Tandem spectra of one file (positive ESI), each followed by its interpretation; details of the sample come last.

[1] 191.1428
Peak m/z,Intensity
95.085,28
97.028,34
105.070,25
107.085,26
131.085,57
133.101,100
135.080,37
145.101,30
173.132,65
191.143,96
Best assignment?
Composition C13H19O+; not identified further. Confidence 1.00. Elutes at 2.2 min.

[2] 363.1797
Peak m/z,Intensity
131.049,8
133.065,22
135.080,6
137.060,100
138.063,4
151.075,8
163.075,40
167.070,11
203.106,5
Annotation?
[M+H]+ of C20H26O6. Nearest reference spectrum Secoisolariciresinol, Oc1ccc(CC(CO)C(CO)Cc2ccc(O)c(OC)c2)cc1OC; the fit is partial, so an isomer is as likely. Compound class: Dibenzylbutane lignans. Elutes at 2.2 min.

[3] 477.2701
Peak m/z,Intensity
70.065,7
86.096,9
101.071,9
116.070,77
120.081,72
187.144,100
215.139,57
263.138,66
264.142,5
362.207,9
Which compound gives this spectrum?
Likely formula C24H36N4O6 ([M+H]+, ion C24H37N4O6+). Likely class: Polypeptides. Confidence 0.99. Elutes at 2.2 min.
Chance of each structure for C24H36N4O6 [M+H]+: CCC(C)C(NC(=O)C(N)C(C)O)C(=O)NC(Cc1ccccc1)C(=O)N1CCCC1C(=O)O (in silico), p=19% | CC(C)CC(NC(=O)C(N)C(C)O)C(=O)NC(Cc1ccccc1)C(=O)N1CCCC1C(=O)O (in silico), p=3% | something else, p=78%

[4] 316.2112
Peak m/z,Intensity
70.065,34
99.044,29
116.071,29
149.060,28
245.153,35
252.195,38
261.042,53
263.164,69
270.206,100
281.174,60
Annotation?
Composition C16H30NO5+; not identified further. Confidence 0.99. Elutes at 2.2 min.

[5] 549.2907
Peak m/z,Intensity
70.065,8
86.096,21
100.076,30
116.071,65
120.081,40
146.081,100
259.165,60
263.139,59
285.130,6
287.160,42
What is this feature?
Likely formula C27H40N4O8 ([M+H]+, ion C27H41N4O8+). Likely class: Carboxylic acids and derivatives. Confidence 0.96. Elutes at 2.2 min.

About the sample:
Source given for the study: environmental samples
Mass spectrometer: Q Exactive
Preparation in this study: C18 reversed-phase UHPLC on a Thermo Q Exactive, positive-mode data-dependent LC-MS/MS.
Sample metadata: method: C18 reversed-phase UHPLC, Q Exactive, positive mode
Project: EMP 500 Metabolomics
Keywords: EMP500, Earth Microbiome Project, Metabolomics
